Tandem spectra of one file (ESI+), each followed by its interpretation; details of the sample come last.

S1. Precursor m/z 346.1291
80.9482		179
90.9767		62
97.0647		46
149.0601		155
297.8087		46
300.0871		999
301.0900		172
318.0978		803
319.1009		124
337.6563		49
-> Likely formula C18H19NO6 ([M+H]+, ion C18H20NO6+). RT = 3.1 min.
Peak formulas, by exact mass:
- 97.0647: C6H9O+
- 149.0601: C9H9O2+
- 300.0871: C16H14NO5+ loss of C2H6O
- 318.0978: C16H16NO6+ loss of C2H4

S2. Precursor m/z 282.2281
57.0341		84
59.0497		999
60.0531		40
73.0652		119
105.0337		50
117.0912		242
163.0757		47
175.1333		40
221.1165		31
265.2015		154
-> Likely formula C13H28O5 ([M+NH4]+, ion C13H32NO5+). Class: Organooxygen compounds. RT = 3.0 min.
Possible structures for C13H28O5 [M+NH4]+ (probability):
- 3-[3-[3-(3-methoxypropoxy)propoxy]propoxy]propan-1-ol, COCCCOCCCOCCCOCCCO (0.10)
- COCC(C)OCC(C)OCC(C)OCC(C)O (0.06)
- none of these (0.84)
Peak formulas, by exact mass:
- 57.0341: C3H5O+
- 59.0497: C3H7O+
- 73.0652: C4H9O+
- 117.0912: C6H13O2+
- 265.2015: C13H29O5+ loss of NH3

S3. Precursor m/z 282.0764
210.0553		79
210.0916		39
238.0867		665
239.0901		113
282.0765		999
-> The ion is C16H12NO4+. RT = 0.5 min.
Peak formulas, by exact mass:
- 210.0553: C13H8NO2+ loss of C3H4O2
- 210.0916: C14H12NO+ loss of C2O3
- 238.0867: C15H12NO2+ loss of CO2
- 282.0765: C16H12NO4+ (precursor)

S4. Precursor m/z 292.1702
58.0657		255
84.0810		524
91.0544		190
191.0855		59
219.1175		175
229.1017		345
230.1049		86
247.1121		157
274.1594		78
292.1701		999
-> Likely formula C20H21NO ([M+H]+, ion C20H22NO+). Class: Dibenzocycloheptenes. RT = 3.2 min.
Possible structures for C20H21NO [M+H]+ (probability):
- CN(C)CCC=C1c2ccccc2C2OC2c2ccccc21 (0.24)
- CN(C)CCC=C1c2ccccc2CC(=O)c2ccccc21 (in silico) (0.14)
- none of these (0.62)
Peak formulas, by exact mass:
- 58.0657: C3H8N+
- 84.0810: C5H10N+
- 91.0544: C7H7+
- 191.0855: C15H11+
- 219.1175: C17H15+ loss of C3H7NO
- 229.1017: C18H13+ loss of C2H9NO
- 247.1121: C18H15O+ loss of C2H7N
- 274.1594: C20H20N+ loss of H2O
- 292.1701: C20H22NO+ (precursor)

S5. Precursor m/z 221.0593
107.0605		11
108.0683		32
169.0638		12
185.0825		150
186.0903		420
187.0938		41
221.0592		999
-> Likely formula C10H9ClN4 ([M+H]+, ion C10H10ClN4+). RT = 2.7 min.
Possible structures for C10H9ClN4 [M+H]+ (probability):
- 4-N-(6-chloropyridazin-3-yl)benzene-1,4-diamine, Nc1ccc(Nc2ccc(Cl)nn2)cc1 (0.29)
- 4-N-(5-chloropyrimidin-2-yl)benzene-1,4-diamine, Nc1ccc(Nc2ncc(Cl)cn2)cc1 (0.04)
- Nc1ccc(Nc2nccc(Cl)n2)cc1 (in silico) (0.03)
- none of these (0.64)
Peak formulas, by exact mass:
- 185.0825: C10H9N4+ loss of HCl
- 186.0903: C10H10N4+•
- 221.0592: C10H10ClN4+ (precursor)

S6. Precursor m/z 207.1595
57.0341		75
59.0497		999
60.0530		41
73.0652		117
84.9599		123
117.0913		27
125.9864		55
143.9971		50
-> Likely formula C10H22O4 ([M+H]+, ion C10H23O4+). RT = 2.6 min.
Peak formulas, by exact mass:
- 57.0341: C3H5O+
- 59.0497: C3H7O+
- 73.0652: C4H9O+

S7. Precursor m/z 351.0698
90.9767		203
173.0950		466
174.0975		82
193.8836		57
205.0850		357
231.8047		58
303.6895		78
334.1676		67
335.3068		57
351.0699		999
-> Not annotated. RT = 2.5 min

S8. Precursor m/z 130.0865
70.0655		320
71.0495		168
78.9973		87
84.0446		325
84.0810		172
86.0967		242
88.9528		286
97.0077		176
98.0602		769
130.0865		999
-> The ion is C6H12NO2+. RT = 0.3 min.
Peak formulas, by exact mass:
- 70.0655: C4H8N+ loss of C2H4O2
- 71.0495: C4H7O+ loss of C2H5NO
- 84.0446: C4H6NO+ loss of C2H6O
- 84.0810: C5H10N+ loss of CH2O2
- 86.0967: C5H12N+ loss of CO2
- 98.0602: C5H8NO+ loss of CH4O
- 130.0865: C6H12NO2+ (precursor)

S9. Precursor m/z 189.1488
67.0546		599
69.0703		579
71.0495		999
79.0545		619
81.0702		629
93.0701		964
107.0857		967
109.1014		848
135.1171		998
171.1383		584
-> Likely formula C10H20O3 ([M+H]+, ion C10H21O3+). RT = 2.1 min.
Peak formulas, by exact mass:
- 67.0546: C5H7+
- 69.0703: C5H9+
- 71.0495: C4H7O+
- 79.0545: C6H7+
- 81.0702: C6H9+
- 93.0701: C7H9+ loss of C3H12O3
- 107.0857: C8H11+ loss of C2H10O3
- 109.1014: C8H13+ loss of C2H8O3
- 135.1171: C10H15+ loss of 3 H2O
- 171.1383: C10H19O2+ loss of H2O

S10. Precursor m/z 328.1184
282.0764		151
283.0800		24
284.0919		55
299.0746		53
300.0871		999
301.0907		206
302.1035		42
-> Likely formula C18H17NO5 ([M+H]+, ion C18H18NO5+). RT = 3.7 min.
Peak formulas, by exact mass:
- 282.0764: C16H12NO4+ loss of C2H6O
- 284.0919: C16H14NO4+ loss of C2H4O
- 300.0871: C16H14NO5+ loss of C2H4
- 302.1035: C16H16NO5+ loss of C2H2

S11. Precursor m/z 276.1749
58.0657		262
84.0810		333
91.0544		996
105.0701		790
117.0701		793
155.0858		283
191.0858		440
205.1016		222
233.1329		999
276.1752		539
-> Likely formula C20H21N ([M+H]+, ion C20H22N+). Class: Dibenzocycloheptenes. RT = 3.6 min.
Peak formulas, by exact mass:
- 58.0657: C3H8N+
- 84.0810: C5H10N+
- 91.0544: C7H7+
- 105.0701: C8H9+
- 117.0701: C9H9+
- 155.0858: C12H11+
- 191.0858: C15H11+ loss of C5H11N
- 205.1016: C16H13+ loss of C4H9N
- 233.1329: C18H17+ loss of C2H5N
- 276.1752: C20H22N+ (precursor)

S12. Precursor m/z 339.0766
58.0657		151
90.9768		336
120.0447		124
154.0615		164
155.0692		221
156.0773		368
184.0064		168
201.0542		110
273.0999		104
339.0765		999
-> Likely formula C13H14N4O5S ([M+H]+, ion C13H15N4O5S+). RT = 3.2 min.
Possible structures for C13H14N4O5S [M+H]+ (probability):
- COc1cc(NS(=O)(=O)c2ccc(NC=O)cc2)nc(OC)n1 (0.48)
- COc1cc(OC)nc(NS(=O)(=O)c2ccc(NC=O)cc2)n1 (in silico) (0.07)
- none of these (0.45)
Peak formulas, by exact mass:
- 58.0657: C3H8N+
- 120.0447: C7H6NO+
- 154.0615: C6H8N3O2+
- 155.0692: C6H9N3O2+•
- 156.0773: C6H10N3O2+
- 184.0064: C7H6NO3S+
- 339.0765: C13H15N4O5S+ (precursor)

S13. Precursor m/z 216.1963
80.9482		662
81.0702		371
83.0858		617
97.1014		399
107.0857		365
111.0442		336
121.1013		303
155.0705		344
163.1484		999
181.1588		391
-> The ion is C12H26NO2+. RT = 3.4 min.
Possible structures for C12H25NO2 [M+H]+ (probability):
- 12-hydroxydodecanamide, NC(=O)CCCCCCCCCCCO (0.15)
- 3-hydroxydodecanamide, CCCCCCCCCC(O)CC(N)=O (0.07)
- none of these (0.78)
Peak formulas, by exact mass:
- 81.0702: C6H9+
- 83.0858: C6H11+
- 97.1014: C7H13+
- 107.0857: C8H11+
- 121.1013: C9H13+ loss of C3H13NO2
- 163.1484: C12H19+ loss of 2 H2O + NH3
- 181.1588: C12H21O+ loss of H2O + NH3

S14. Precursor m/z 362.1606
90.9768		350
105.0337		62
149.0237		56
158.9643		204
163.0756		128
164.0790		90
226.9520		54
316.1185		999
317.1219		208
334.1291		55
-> Likely formula C19H23NO6 ([M+H]+, ion C19H24NO6+). RT = 3.0 min.
Peak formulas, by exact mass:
- 105.0337: C7H5O+
- 149.0237: C8H5O3+
- 163.0756: C10H11O2+
- 316.1185: C17H18NO5+ loss of C2H6O
- 334.1291: C17H20NO6+ loss of C2H4

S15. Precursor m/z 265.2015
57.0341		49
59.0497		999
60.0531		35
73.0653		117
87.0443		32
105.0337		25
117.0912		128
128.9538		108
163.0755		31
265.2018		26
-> Likely formula C13H28O5 ([M+H]+, ion C13H29O5+). Class: Organooxygen compounds. RT = 3.0 min.
Possible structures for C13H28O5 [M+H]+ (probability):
- COCC(C)OCC(C)OCC(C)OCC(C)O (0.09)
- 2-[2-[2-(2-methoxypropoxy)propoxy]propoxy]propan-1-ol, COC(C)COC(C)COC(C)COC(C)CO (0.08)
- none of these (0.83)
Peak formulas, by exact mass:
- 57.0341: C3H5O+
- 59.0497: C3H7O+
- 73.0653: C4H9O+
- 117.0912: C6H13O2+
- 265.2018: C13H29O5+ (precursor)

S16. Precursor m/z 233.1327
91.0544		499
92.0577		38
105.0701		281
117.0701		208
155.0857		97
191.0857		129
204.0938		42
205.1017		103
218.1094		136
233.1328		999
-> The ion is C18H17+. RT = 3.6 min.
Peak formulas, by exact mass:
- 91.0544: C7H7+
- 105.0701: C8H9+
- 117.0701: C9H9+
- 155.0857: C12H11+ loss of C6H6
- 191.0857: C15H11+ loss of C3H6
- 205.1017: C16H13+ loss of C2H4
- 218.1094: C17H14+•
- 233.1328: C18H17+ (precursor)

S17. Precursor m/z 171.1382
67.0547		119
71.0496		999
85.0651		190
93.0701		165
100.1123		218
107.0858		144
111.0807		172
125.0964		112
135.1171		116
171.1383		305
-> The ion is C10H19O2+. RT = 2.2 min.
Peak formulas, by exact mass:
- 67.0547: C5H7+
- 71.0496: C4H7O+
- 85.0651: C5H9O+ loss of C5H10O
- 93.0701: C7H9+ loss of C3H10O2
- 107.0858: C8H11+ loss of C2H8O2
- 111.0807: C7H11O+ loss of C3H8O
- 125.0964: C8H13O+ loss of C2H6O
- 135.1171: C10H15+ loss of 2 H2O
- 171.1383: C10H19O2+ (precursor)

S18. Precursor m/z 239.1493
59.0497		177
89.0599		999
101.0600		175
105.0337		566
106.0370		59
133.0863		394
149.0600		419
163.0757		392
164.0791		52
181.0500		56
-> Likely formula C10H22O6 ([M+H]+, ion C10H23O6+). RT = 1.0 min.
Possible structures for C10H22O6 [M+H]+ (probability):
- pentaethylene glycol, OCCOCCOCCOCCOCCO (0.30)
- none of these (0.70)
Peak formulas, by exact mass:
- 59.0497: C3H7O+
- 89.0599: C4H9O2+
- 101.0600: C5H9O2+
- 105.0337: C7H5O+
- 133.0863: C6H13O3+

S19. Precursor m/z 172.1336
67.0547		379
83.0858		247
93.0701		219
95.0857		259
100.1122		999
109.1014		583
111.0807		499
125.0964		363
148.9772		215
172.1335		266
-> The ion is C9H18NO2+. RT = 2.5 min.
Peak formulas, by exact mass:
- 67.0547: C5H7+
- 83.0858: C6H11+ loss of C3H7NO2
- 93.0701: C7H9+ loss of C2H9NO2
- 95.0857: C7H11+ loss of C2H7NO2
- 109.1014: C8H13+ loss of CH5NO2
- 111.0807: C7H11O+ loss of C2H7NO
- 125.0964: C8H13O+ loss of CH5NO
- 172.1335: C9H18NO2+ (precursor)

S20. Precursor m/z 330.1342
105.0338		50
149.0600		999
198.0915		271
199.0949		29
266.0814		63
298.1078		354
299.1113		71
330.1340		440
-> Tentative composition C18H20NO5+. RT = 2.5 min.
Peak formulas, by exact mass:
- 105.0338: C7H5O+
- 149.0600: C9H9O2+
- 198.0915: C13H12NO+
- 266.0814: C16H12NO3+ loss of C2H8O2
- 298.1078: C17H16NO4+ loss of CH4O
- 330.1340: C18H20NO5+ (precursor)

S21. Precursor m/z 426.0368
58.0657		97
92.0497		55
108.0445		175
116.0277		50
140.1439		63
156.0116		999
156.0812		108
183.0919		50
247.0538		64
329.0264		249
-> Likely formula C15H15N5O4S3 ([M+H]+, ion C15H16N5O4S3+). Class: Benzene and substituted derivatives. RT = 3.3 min.
Possible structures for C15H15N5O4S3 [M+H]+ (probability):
- Cc1nnc(NS(=O)(=O)c2ccc(NS(=O)(=O)c3ccc(N)cc3)cc2)s1 (in silico) (0.22)
- none of these (0.78)
Peak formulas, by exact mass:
- 58.0657: C3H8N+
- 92.0497: C6H6N+
- 108.0445: C6H6NO+
- 116.0277: C3H6N3S+
- 156.0116: C6H6NO2S+
- 156.0812: C11H10N+
- 247.0538: C12H11N2O2S+

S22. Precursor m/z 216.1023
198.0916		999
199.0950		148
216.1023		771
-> Likely formula C13H13NO2 ([M+H]+, ion C13H14NO2+). RT = 0.7 min.
Peak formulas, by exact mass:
- 198.0916: C13H12NO+ loss of H2O
- 216.1023: C13H14NO2+ (precursor)

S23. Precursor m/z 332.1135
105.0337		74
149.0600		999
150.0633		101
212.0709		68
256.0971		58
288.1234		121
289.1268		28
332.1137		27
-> Tentative composition C17H18NO6+. RT = 2.2 min.
Peak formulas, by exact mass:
- 105.0337: C7H5O+
- 149.0600: C9H9O2+
- 212.0709: C13H10NO2+
- 256.0971: C15H14NO3+ loss of C2H4O3
- 288.1234: C16H18NO4+ loss of CO2
- 332.1137: C17H18NO6+ (precursor)

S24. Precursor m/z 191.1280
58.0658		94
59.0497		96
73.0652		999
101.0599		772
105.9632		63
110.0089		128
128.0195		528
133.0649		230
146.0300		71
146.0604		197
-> Likely formula C9H18O4 ([M+H]+, ion C9H19O4+). RT = 3.0 min.
Possible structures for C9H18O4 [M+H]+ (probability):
- 1-(1-methoxypropan-2-yloxy)propan-2-yl acetate, COCC(C)OCC(C)OC(C)=O (0.35)
- none of these (0.65)
Peak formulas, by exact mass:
- 59.0497: C3H7O+
- 73.0652: C4H9O+
- 101.0599: C5H9O2+ loss of C4H10O2

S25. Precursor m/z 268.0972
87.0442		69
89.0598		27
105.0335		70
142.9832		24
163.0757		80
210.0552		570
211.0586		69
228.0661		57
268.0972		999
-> The ion is C16H14NO3+. RT = 2.1 min.
Peak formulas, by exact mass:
- 87.0442: C4H7O2+
- 105.0335: C7H5O+
- 163.0757: C10H11O2+
- 210.0552: C13H8NO2+ loss of C3H6O
- 228.0661: C13H10NO3+ loss of C3H4
- 268.0972: C16H14NO3+ (precursor)

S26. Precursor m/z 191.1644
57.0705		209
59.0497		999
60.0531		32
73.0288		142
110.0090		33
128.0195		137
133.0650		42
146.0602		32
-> Likely formula C10H22O3 ([M+H]+, ion C10H23O3+). RT = 3.5 min.
Possible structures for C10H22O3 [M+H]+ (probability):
- 1-(1-butoxypropan-2-yloxy)propan-2-ol, CCCCOCC(C)OCC(C)O (0.22)
- 2-(2-butoxypropoxy)propan-1-ol, CCCCOC(C)COC(C)CO (0.06)
- 3-(3-butoxypropoxy)propan-1-ol, CCCCOCCCOCCCO (in silico) (0.04)
- none of these (0.68)
Peak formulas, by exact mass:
- 57.0705: C4H9+
- 59.0497: C3H7O+
- 73.0288: C3H5O2+

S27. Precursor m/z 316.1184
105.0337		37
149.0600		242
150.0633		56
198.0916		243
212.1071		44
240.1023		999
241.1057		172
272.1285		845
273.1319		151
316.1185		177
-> Tentative composition C17H18NO5+. RT = 2.1 min.
Peak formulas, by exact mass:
- 149.0600: C9H9O2+
- 198.0916: C13H12NO+
- 212.1071: C14H14NO+
- 240.1023: C15H14NO2+ loss of C2H4O3
- 272.1285: C16H18NO3+ loss of CO2
- 316.1185: C17H18NO5+ (precursor)

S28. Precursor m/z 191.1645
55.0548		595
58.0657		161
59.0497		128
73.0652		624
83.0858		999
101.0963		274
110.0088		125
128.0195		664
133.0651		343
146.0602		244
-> Likely formula C10H22O3 ([M+H]+, ion C10H23O3+). RT = 2.6 min.
Peak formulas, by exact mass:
- 55.0548: C4H7+
- 59.0497: C3H7O+
- 73.0652: C4H9O+
- 83.0858: C6H11+
- 101.0963: C6H13O+ loss of C4H10O2

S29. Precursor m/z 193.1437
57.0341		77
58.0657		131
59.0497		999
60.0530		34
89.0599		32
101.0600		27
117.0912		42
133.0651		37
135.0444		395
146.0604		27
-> Likely formula C9H20O4 ([M+H]+, ion C9H21O4+). Class: Organooxygen compounds. RT = 2.0 min.
Possible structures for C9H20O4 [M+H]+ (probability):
- 2-[2-(2-hydroxypropoxy)propoxy]propan-1-ol, CC(O)COC(C)COC(C)CO (0.34)
- 3-[3-(3-hydroxypropoxy)propoxy]propan-1-ol, OCCCOCCCOCCCO (0.28)
- 1-[2-(2-hydroxypropoxy)propoxy]propan-2-ol, CC(O)COCC(C)OCC(C)O (0.05)
- none of these (0.33)
Peak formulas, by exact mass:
- 57.0341: C3H5O+
- 59.0497: C3H7O+
- 117.0912: C6H13O2+ loss of C3H8O2

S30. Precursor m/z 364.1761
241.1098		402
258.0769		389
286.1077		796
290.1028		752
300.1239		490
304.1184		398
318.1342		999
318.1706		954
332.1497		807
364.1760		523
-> Likely formula C19H25NO6 ([M+H]+, ion C19H26NO6+). RT = 3.4 min.
Peak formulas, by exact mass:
- 241.1098: C15H15NO2+•
- 286.1077: C16H16NO4+ loss of C3H10O2
- 290.1028: C15H16NO5+ loss of C4H10O
- 300.1239: C17H18NO4+ loss of C2H8O2
- 304.1184: C16H18NO5+ loss of C3H8O
- 318.1342: C17H20NO5+ loss of C2H6O
- 318.1706: C18H24NO4+ loss of CH2O2
- 332.1497: C18H22NO5+ loss of CH4O
- 364.1760: C19H26NO6+ (precursor)

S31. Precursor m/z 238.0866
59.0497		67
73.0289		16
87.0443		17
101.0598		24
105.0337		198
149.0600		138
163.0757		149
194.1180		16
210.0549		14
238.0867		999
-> The ion is C15H12NO2+. RT = 1.1 min.
Peak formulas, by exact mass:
- 73.0289: C3H5O2+
- 105.0337: C7H5O+
- 149.0600: C9H9O2+ loss of C6H3N
- 210.0549: C13H8NO2+ loss of C2H4
- 238.0867: C15H12NO2+ (precursor)

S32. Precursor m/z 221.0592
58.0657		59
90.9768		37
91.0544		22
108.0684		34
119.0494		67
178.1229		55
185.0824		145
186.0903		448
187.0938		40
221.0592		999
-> Likely formula C10H9ClN4 ([M+H]+, ion C10H10ClN4+). RT = 0.9 min.
Possible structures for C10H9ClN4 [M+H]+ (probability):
- 4-N-(5-chloropyrimidin-2-yl)benzene-1,4-diamine, Nc1ccc(Nc2ncc(Cl)cn2)cc1 (0.27)
- Nc1ccc(Nc2nccc(Cl)n2)cc1 (in silico) (0.12)
- 4-N-(6-chloropyridazin-3-yl)benzene-1,4-diamine, Nc1ccc(Nc2ccc(Cl)nn2)cc1 (0.03)
- none of these (0.58)
Peak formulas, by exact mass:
- 91.0544: C7H7+
- 185.0824: C10H9N4+ loss of HCl
- 186.0903: C10H10N4+•
- 221.0592: C10H10ClN4+ (precursor)

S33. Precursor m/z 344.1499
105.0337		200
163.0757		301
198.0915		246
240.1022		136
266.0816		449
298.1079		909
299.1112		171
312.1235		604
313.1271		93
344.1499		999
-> Likely formula C19H21NO5 ([M+H]+, ion C19H22NO5+). RT = 2.8 min.
Peak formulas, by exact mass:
- 105.0337: C7H5O+
- 163.0757: C10H11O2+
- 198.0915: C13H12NO+
- 240.1022: C15H14NO2+
- 266.0816: C16H12NO3+ loss of C3H10O2
- 298.1079: C17H16NO4+ loss of C2H6O
- 312.1235: C18H18NO4+ loss of CH4O
- 344.1499: C19H22NO5+ (precursor)

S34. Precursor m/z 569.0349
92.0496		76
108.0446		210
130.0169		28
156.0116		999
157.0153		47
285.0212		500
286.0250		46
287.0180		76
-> The ion is C20H19Cl2N8O4S2+. RT = 2.7 min.
Peak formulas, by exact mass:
- 92.0496: C6H6N+
- 108.0446: C6H6NO+

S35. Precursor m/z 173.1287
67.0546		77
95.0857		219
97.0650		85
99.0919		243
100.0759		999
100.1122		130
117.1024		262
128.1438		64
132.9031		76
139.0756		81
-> Likely formula C8H16N2O2 ([M+H]+, ion C8H17N2O2+). Class: Carboxylic acids and derivatives. RT = 0.6 min.
Peak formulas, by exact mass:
- 67.0546: C5H7+
- 95.0857: C7H11+ loss of CH6N2O2
- 97.0650: C6H9O+ loss of C2H8N2O
- 99.0919: C5H11N2+ loss of C3H6O2
- 100.0759: C5H10NO+ loss of C3H7NO
- 100.1122: C6H14N+ loss of C2H3NO2
- 117.1024: C5H13N2O+ loss of C3H4O

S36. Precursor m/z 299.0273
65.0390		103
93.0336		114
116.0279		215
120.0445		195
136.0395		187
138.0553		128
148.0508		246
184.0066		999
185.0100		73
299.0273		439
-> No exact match. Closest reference: sulfamethizole, Cc1nnc(NS(=O)(=O)c2ccc(N)cc2)s1 ([M+H]+ 271.0318), shifted by +27.9949 (+CO). Ion C10H11N4O3S2+, neutral C10H10N4O3S2. Treat the relationship as a lead only. RT = 2.6 min.
Peak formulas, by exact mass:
- 65.0390: C5H5+
- 93.0336: C6H5O+
- 116.0279: C3H6N3S+
- 120.0445: C7H6NO+
- 136.0395: C7H6NO2+
- 138.0553: C7H8NO2+
- 148.0508: C7H6N3O+
- 184.0066: C7H6NO3S+
- 299.0273: C10H11N4O3S2+ (precursor)

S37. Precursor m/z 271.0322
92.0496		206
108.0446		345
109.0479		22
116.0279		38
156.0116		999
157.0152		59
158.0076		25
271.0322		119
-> C9H10N4O2S2, seen as [M+H]+. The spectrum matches sulfamethizole, O=S(=O)(Nc1nnc(C)s1)c1ccc(N)cc1 (MSI level 2). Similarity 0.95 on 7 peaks. RT = 2.4 min.
Peak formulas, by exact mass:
- 92.0496: C6H6N+
- 108.0446: C6H6NO+
- 116.0279: C3H6N3S+
- 156.0116: C6H6NO2S+
- 271.0322: C9H11N4O2S2+ (precursor)

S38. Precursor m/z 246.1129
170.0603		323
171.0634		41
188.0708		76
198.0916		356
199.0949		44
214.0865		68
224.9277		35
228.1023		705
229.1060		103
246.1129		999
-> The ion is C14H16NO3+. RT = 1.4 min.
Peak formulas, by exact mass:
- 170.0603: C11H8NO+ loss of C3H8O2
- 188.0708: C11H10NO2+ loss of C3H6O
- 198.0916: C13H12NO+ loss of CH4O2
- 214.0865: C13H12NO2+ loss of CH4O
- 228.1023: C14H14NO2+ loss of H2O
- 246.1129: C14H16NO3+ (precursor)

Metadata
MS platform: Q Exactive
Study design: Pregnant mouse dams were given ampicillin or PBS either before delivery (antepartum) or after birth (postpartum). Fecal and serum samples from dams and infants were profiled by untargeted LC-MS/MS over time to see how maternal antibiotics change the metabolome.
Run details: method: C18 positive mode DDA Q Exactive; run type: pooled QC
Data set: Maternal Infant Mouse Antibiotics
